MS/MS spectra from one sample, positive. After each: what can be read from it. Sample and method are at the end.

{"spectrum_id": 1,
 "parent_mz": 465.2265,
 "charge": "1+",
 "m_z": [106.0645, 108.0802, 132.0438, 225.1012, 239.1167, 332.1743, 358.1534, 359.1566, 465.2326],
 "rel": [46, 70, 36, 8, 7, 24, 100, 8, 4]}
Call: Ion C29H29N4O2+, likely [M+H]+ of C29H28N4O2; structure open. RT = 9.2 min.
Annotated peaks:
  358.1534: C22H20N3O2+ loss of C7H9N
  332.1743: C21H22N3O+ loss of C8H7NO
  239.1167: C15H15N2O+
  225.1012: C14H13N2O+
  132.0438: C8H6NO+
  108.0802: C7H10N+
  106.0645: C7H8N+
Ranked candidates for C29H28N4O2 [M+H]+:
  Cc1ccc(NC(=O)Nc2ccc(Cc3ccc(NC(=O)Nc4ccc(C)cc4)cc3)cc2)cc1 (0.30)
  Cc1cccc(NC(=O)Nc2ccc(Cc3ccc(NC(=O)Nc4cccc(C)c4)cc3)cc2)c1 (0.22)
  Cc1ccccc1NC(=O)Nc1ccc(Cc2ccc(NC(=O)Nc3ccccc3C)cc2)cc1 (0.07)
  other (0.41)

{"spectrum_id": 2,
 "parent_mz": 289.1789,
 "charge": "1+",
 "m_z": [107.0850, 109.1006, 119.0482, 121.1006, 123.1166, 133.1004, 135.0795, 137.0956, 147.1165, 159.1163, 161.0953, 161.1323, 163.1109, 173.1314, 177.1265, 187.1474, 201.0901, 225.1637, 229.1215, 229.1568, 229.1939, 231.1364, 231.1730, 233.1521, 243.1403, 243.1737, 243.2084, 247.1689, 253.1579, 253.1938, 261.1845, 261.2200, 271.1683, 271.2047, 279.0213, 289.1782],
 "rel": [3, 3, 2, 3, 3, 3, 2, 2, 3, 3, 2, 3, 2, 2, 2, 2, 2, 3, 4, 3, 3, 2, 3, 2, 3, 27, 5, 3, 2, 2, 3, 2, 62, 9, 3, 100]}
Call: The ion is C18H25O3+. RT = 8.8 min.
Annotated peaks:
  289.1782: precursor
  271.1683: C18H23O2+ loss of H2O
  261.1845: C17H25O2+ loss of CO
  247.1689: C16H23O2+ loss of C2H2O
  243.1737: C17H23O+ loss of CH2O2
  231.1730: C16H23O+ loss of C2H2O2
  229.1568: C16H21O+ loss of C2H4O2
  229.1215: C15H17O2+ loss of C3H8O
  225.1637: C17H21+ loss of CH2O2 + H2O
  161.1323: C12H17+ loss of C6H8O3
  159.1163: C12H15+ loss of C6H10O3
  147.1165: C11H15+ loss of C7H10O3
  133.1004: C10H13+ loss of C8H12O3
  123.1166: C9H15+ loss of C9H10O3
  121.1006: C9H13+ loss of C9H12O3
  109.1006: C8H13+ loss of C10H12O3
  107.0850: C8H11+ loss of C10H14O3

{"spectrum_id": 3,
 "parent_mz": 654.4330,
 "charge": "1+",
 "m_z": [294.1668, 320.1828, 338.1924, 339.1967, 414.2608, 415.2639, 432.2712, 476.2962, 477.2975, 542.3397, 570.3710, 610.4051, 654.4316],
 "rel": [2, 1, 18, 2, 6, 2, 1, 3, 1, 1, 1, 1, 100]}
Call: No confident match or formula. RT = 9.4 min

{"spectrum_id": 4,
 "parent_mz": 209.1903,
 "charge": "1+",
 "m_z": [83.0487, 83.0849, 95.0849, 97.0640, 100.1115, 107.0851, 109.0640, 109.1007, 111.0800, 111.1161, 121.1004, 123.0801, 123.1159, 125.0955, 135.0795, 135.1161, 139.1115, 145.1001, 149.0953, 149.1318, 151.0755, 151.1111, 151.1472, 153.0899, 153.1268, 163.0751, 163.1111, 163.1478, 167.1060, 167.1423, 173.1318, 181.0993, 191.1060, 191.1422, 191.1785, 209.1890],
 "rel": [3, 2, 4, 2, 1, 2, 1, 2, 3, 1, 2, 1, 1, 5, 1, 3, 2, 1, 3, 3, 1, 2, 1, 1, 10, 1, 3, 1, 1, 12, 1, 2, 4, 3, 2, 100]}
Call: The ion is C14H25O+. RT = 9.5 min.
Annotated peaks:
  209.1890: precursor
  191.1785: C14H23+ loss of H2O
  167.1423: C11H19O+ loss of C3H6
  163.1478: C12H19+ loss of C2H6O
  153.1268: C10H17O+ loss of C4H8
  151.1472: C11H19+ loss of C3H6O
  151.1111: C10H15O+ loss of C4H10
  149.1318: C11H17+ loss of C3H8O
  139.1115: C9H15O+ loss of C5H10
  135.1161: C10H15+ loss of C4H10O
  125.0955: C8H13O+ loss of C6H12
  123.1159: C9H15+ loss of C5H10O
  123.0801: C8H11O+ loss of C6H14
  121.1004: C9H13+ loss of C5H12O
  111.1161: C8H15+ loss of C6H10O
  111.0800: C7H11O+ loss of C7H14
  109.1007: C8H13+ loss of C6H12O
  109.0640: C7H9O+ loss of C7H16
  107.0851: C8H11+ loss of C6H14O
  97.0640: C6H9O+ loss of C8H16
  95.0849: C7H11+ loss of C7H14O
  83.0849: C6H11+ loss of C8H14O
  83.0487: C5H7O+ loss of C9H18
Ranked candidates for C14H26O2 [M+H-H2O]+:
  2,4,7,9-Tetramethyl-5-decyne-4,7-diol, CC(C)CC(C)(O)C#CC(C)(O)CC(C)C (0.20)
  other (0.80)

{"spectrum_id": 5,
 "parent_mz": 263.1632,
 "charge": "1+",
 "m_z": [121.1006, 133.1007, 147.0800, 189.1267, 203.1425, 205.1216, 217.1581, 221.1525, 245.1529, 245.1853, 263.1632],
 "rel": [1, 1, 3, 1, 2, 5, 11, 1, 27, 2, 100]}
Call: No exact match. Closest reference: Terrecyclic Acid, C=C1C(=O)CC2C3CCC(C(=O)O)C12CC3(C)C ([M+H]+ 249.1485), shifted by +14.0157 (+CH2). That gives C16H22O3 ([M+H]+). Treat the relationship as a lead only. RT = 9.0 min.
Annotated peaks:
  263.1632: precursor
  245.1529: C16H21O2+ loss of H2O
  221.1525: C14H21O2+ loss of C2H2O
  217.1581: C15H21O+ loss of CH2O2
  203.1425: C14H19O+ loss of C2H4O2
  189.1267: C13H17O+ loss of C3H6O2
  147.0800: C10H11O+ loss of C6H12O2
  133.1007: C10H13+ loss of C6H10O3
  121.1006: C9H13+ loss of C7H10O3

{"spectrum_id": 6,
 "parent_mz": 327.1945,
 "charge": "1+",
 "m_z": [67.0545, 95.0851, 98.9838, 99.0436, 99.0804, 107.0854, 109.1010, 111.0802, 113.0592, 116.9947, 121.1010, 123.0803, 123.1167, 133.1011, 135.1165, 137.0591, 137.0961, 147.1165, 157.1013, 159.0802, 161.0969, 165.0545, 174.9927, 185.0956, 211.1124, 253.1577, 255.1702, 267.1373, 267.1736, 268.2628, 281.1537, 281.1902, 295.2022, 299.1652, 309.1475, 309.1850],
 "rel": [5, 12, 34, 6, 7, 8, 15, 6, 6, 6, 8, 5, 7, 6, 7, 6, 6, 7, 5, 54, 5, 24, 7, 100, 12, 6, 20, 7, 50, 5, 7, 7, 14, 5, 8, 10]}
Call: The ion is C21H27O3+. RT = 8.4 min.
Annotated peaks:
  267.1736: C19H23O+ loss of C2H4O2
  267.1373: C18H19O2+ loss of C3H8O
  253.1577: C18H21O+ loss of C3H6O2
  185.0956: C13H13O+ loss of C8H14O2
  165.0545: C9H9O3+ loss of C12H18
  159.0802: C11H11O+ loss of C10H16O2
  157.1013: C12H13+ loss of C9H14O3
  147.1165: C11H15+ loss of C10H12O3
  137.0961: C9H13O+ loss of C12H14O2
  137.0591: C8H9O2+ loss of C13H18O
  135.1165: C10H15+ loss of C11H12O3
  133.1011: C10H13+ loss of C11H14O3
  123.1167: C9H15+
  123.0803: C8H11O+
  121.1010: C9H13+
  113.0592: C6H9O2+
  111.0802: C7H11O+
  109.1010: C8H13+
  107.0854: C8H11+
  99.0804: C6H11O+
  99.0436: C5H7O2+
  95.0851: C7H11+
  67.0545: C5H7+

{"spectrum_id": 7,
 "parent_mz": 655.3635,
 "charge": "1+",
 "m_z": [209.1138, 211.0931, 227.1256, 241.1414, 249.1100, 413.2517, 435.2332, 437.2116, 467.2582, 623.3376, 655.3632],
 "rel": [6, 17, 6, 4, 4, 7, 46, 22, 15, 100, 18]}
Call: Ion C32H56NaO12+, likely [M+Na]+ of C32H56O12; structure open. RT = 9.3 min.
Annotated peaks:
  655.3632: precursor
  623.3376: C31H52NaO11+ loss of CH4O
  467.2582: C23H40NaO8+ loss of C9H16O4
  437.2116: C21H34NaO8+
  435.2332: C22H36NaO7+
  413.2517: C22H37O7+
  211.0931: C9H16NaO4+
  209.1138: C10H18NaO3+

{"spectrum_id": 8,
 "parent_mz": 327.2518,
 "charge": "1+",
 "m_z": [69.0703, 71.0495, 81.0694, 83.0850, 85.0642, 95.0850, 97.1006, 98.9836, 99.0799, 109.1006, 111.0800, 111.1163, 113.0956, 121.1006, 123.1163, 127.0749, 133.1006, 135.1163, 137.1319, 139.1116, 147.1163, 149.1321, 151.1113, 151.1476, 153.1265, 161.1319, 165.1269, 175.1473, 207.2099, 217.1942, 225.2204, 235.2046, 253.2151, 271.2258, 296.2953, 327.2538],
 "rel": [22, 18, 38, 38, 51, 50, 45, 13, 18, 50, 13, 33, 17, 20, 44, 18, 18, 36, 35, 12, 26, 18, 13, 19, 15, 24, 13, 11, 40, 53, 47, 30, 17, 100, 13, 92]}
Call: Unknown. RT = 8.9 min

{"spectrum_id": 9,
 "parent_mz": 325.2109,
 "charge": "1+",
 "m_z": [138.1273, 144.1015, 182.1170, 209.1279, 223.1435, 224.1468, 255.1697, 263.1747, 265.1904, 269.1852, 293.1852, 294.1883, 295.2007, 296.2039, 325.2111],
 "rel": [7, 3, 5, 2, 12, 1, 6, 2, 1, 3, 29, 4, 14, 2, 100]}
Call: The ion is C17H29N2O4+. RT = 8.8 min.
Annotated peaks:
  325.2111: precursor
  295.2007: C16H27N2O3+ loss of CH2O
  293.1852: C16H25N2O3+ loss of CH4O
  269.1852: C14H25N2O3+ loss of C3H4O
  263.1747: C15H23N2O2+ loss of C2H6O2
  255.1697: C13H23N2O3+ loss of C4H6O
  223.1435: C12H19N2O2+ loss of C5H10O2
  209.1279: C11H17N2O2+ loss of C6H12O2
  182.1170: C10H16NO2+ loss of C7H13NO2
  144.1015: C7H14NO2+ loss of C10H15NO2
  138.1273: C9H16N+ loss of C8H13NO4

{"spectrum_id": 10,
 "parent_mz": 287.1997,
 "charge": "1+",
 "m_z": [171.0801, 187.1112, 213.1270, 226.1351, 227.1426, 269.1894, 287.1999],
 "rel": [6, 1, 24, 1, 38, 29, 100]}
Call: Ion C19H27O2+, likely [M+H]+ of C19H26O2; structure open. RT = 8.8 min.
Annotated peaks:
  287.1999: precursor
  269.1894: C19H25O+ loss of H2O
  227.1426: C16H19O+ loss of C3H8O
  213.1270: C15H17O+ loss of C4H10O
  171.0801: C12H11O+ loss of C7H16O
Ranked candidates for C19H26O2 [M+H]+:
  19-Nor-4-hydroxyabieta-8,11,13-trien-7-one, CC(C)c1ccc2c(c1)C(=O)CC1C(C)(O)CCCC21C (0.40)
  1,12-dihydroxy-20-norabieta-5(10),8,11,13-tetraene, CC(C)c1cc2c(cc1O)C1=C(CC2)C(C)(C)CCC1O (0.10)
  COc1cc2c(cc1C(C)C)C=C1C(C)(O)CCCC12C (0.06)
  other (0.44)

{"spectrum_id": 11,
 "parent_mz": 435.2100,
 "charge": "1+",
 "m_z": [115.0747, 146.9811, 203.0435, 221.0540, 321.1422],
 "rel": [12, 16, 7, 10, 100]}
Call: Ion C18H37NaO8P+, likely [M+Na]+ of C18H37O8P; structure open. RT = 9.2 min.
Annotated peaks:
  321.1422: C12H27NaO6P+ loss of C6H10O2
  221.0540: C6H15NaO5P+
  203.0435: C6H13NaO4P+
  146.9811: C2H5NaO4P+
  115.0747: C6H11O2+
Ranked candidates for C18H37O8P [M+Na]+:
  bis(2-butoxyethyl) 2-(4-oxobutoxy)ethyl phosphate, CCCCOCCOP(=O)(OCCOCCCC)OCCOCCCC=O (0.11)
  CCCCOCCOP(=O)(OCCOCCCC)OCCOC(=O)CCC (in silico) (0.08)
  CCCCOCCOP(=O)(OCCOCCCC)OCCOC(=O)C(C)C (in silico) (0.03)
  other (0.78)

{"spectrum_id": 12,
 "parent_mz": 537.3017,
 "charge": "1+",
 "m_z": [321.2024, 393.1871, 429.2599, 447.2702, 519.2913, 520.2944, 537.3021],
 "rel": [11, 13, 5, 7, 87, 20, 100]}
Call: Ion C27H46NaO9+, likely [M+Na]+ of C27H46O9; structure open. RT = 8.6 min.
Annotated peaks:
  537.3021: precursor
  519.2913: C27H44NaO8+ loss of H2O
  447.2702: C24H40NaO6+ loss of C3H6O3
  429.2599: C24H38NaO5+ loss of C3H8O4
  393.1871: C19H30NaO7+ loss of C8H16O2
  321.2024: C17H30NaO4+

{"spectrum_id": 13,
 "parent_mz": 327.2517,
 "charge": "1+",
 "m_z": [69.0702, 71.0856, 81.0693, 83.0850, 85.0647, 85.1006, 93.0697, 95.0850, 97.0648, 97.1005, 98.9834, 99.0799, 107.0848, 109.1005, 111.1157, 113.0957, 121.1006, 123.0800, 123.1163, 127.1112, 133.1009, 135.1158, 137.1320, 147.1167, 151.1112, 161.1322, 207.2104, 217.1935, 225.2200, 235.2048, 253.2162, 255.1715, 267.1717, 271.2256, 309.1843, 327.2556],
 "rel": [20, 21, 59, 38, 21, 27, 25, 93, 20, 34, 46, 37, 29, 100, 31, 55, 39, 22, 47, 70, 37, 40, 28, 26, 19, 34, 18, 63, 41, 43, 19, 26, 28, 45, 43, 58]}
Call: The ion is C19H35O4+. RT = 9.0 min.
Annotated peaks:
  271.2256: C16H31O3+ loss of C3H4O
  235.2048: C16H27O+ loss of C3H8O3
  225.2200: C15H29O+ loss of C4H6O3
  217.1935: C16H25+ loss of C3H10O4
  207.2104: C15H27+ loss of C4H8O4
  161.1322: C12H17+ loss of C7H18O4
  151.1112: C10H15O+ loss of C9H20O3
  147.1167: C11H15+ loss of C8H20O4
  137.1320: C10H17+ loss of C9H18O4
  135.1158: C10H15+ loss of C9H20O4
  133.1009: C10H13+ loss of C9H22O4
  127.1112: C8H15O+
  123.1163: C9H15+
  123.0800: C8H11O+
  121.1006: C9H13+
  113.0957: C7H13O+
  111.1157: C8H15+
  109.1005: C8H13+
  107.0848: C8H11+
  99.0799: C6H11O+
  97.1005: C7H13+
  97.0648: C6H9O+
  95.0850: C7H11+
  93.0697: C7H9+
  85.1006: C6H13+
  85.0647: C5H9O+
  83.0850: C6H11+
  81.0693: C6H9+
  71.0856: C5H11+
  69.0702: C5H9+

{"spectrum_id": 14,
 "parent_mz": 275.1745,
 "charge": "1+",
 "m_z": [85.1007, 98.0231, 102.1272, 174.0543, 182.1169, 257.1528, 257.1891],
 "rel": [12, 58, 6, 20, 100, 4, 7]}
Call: Ion C16H23N2O2+, likely [M+H]+ of C16H22N2O2; structure open. RT = 8.5 min.
Annotated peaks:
  182.1169: C10H16NO2+ loss of C6H7N
  174.0543: C10H8NO2+ loss of C6H15N
  102.1272: C6H16N+ loss of C10H7NO2
  98.0231: C4H4NO2+ loss of C12H19N
  85.1007: C6H13+ loss of C10H10N2O2

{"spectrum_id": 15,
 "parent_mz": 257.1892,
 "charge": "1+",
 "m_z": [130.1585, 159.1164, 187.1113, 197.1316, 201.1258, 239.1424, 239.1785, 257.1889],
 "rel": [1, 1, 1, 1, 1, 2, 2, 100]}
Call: The ion is C18H25O+. RT = 9.4 min.
Annotated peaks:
  257.1889: precursor
  239.1785: C18H23+ loss of H2O
  201.1258: C14H17O+ loss of C4H8
  197.1316: C15H17+ loss of C3H8O
  187.1113: C13H15O+ loss of C5H10
  159.1164: C12H15+ loss of C6H10O
Ranked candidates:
  CC(=O)c1c2c(cc3c1CC(C)CC3)CCC(C)C2 as [M+H]+ (0.16)
  Nandrolone, CC12CCC3C4CCC(=O)C=C4CCC3C1CCC2O as [M+H-H2O]+ (0.09)
  CC12CCC3C4=C(CC=CC4)CCC3C1CCC2=O as [M+H]+ (0.06)
  other (0.69)

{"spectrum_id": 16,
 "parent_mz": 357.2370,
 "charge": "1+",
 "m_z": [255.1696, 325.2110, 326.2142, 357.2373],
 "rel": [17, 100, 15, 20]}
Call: The ion is C18H33N2O5+. RT = 8.8 min.
Annotated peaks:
  357.2373: precursor
  325.2110: C17H29N2O4+ loss of CH4O
  255.1696: C13H23N2O3+ loss of C5H10O2

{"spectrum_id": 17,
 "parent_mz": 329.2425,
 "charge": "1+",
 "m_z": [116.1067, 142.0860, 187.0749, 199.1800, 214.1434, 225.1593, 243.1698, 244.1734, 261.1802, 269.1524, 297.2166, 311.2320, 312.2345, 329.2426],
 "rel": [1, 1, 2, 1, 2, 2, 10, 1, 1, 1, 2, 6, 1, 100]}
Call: Ion C17H33N2O4+, likely [M+H]+ of C17H32N2O4; structure open. RT = 8.7 min.
Annotated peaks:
  329.2426: precursor
  311.2320: C17H31N2O3+ loss of H2O
  297.2166: C16H29N2O3+ loss of CH4O
  261.1802: C12H25N2O4+ loss of C5H8
  243.1698: C12H23N2O3+ loss of C5H10O
  225.1593: C12H21N2O2+ loss of C5H12O2
  214.1434: C11H20NO3+ loss of C6H13NO
  199.1800: C11H23N2O+ loss of C6H10O3
  142.0860: C7H12NO2+ loss of C10H21NO2
  116.1067: C6H14NO+

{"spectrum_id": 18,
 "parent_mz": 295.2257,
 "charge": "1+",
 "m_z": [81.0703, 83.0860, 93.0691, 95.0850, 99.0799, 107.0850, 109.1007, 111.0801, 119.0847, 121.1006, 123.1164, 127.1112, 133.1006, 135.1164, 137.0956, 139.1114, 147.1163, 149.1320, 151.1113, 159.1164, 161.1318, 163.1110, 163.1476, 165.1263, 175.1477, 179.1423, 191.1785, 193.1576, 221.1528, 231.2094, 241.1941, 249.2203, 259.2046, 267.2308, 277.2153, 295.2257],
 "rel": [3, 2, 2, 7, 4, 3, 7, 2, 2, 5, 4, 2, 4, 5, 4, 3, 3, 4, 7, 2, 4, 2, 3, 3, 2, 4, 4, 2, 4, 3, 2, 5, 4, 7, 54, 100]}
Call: Ion C18H31O3+, likely [M+H]+ of C18H30O3; structure open. RT = 9.0 min.
Annotated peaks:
  295.2257: precursor
  277.2153: C18H29O2+ loss of H2O
  267.2308: C17H31O2+ loss of CO
  259.2046: C18H27O+ loss of 2 H2O
  249.2203: C17H29O+ loss of CH2O2
  241.1941: C18H25+ loss of 3 H2O
  231.2094: C17H27+ loss of CH2O2 + H2O
  221.1528: C14H21O2+ loss of C4H10O
  191.1785: C14H23+ loss of C4H8O3
  179.1423: C12H19O+ loss of C6H12O2
  175.1477: C13H19+ loss of C5H12O3
  165.1263: C11H17O+ loss of C7H14O2
  163.1476: C12H19+ loss of C6H12O3
  161.1318: C12H17+ loss of C6H14O3
  151.1113: C10H15O+ loss of C8H16O2
  149.1320: C11H17+ loss of C7H14O3
  147.1163: C11H15+ loss of C7H16O3
  139.1114: C9H15O+ loss of C9H16O2
  137.0956: C9H13O+ loss of C9H18O2
  135.1164: C10H15+ loss of C8H16O3
  133.1006: C10H13+ loss of C8H18O3
  123.1164: C9H15+ loss of C9H16O3
  121.1006: C9H13+ loss of C9H18O3
  119.0847: C9H11+ loss of C9H20O3
  109.1007: C8H13+ loss of C10H18O3
  107.0850: C8H11+ loss of C10H20O3
  99.0799: C6H11O+ loss of C12H20O2
  95.0850: C7H11+
  93.0691: C7H9+
  81.0703: C6H9+
Ranked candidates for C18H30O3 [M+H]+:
  13-(3-oxocyclopenten-1-yl)tridecanoic acid, O=C(O)CCCCCCCCCCCCC1=CC(=O)CC1 (0.08)
  CCCCCC1=C(CCCCCCCC(=O)O)CCC1=O (in silico) (0.04)
  8-((1R,5S)-2-oxo-5-pentylcyclopent-3-en-1-yl)octanoic acid, CCCCCC1C=CC(=O)C1CCCCCCCC(=O)O (0.04)
  other (0.84)

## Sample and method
Source given for the study: environmental samples
Instrument: LTQ Orbitrap Elite
Material: sea spray aerosol on filter
Dataset: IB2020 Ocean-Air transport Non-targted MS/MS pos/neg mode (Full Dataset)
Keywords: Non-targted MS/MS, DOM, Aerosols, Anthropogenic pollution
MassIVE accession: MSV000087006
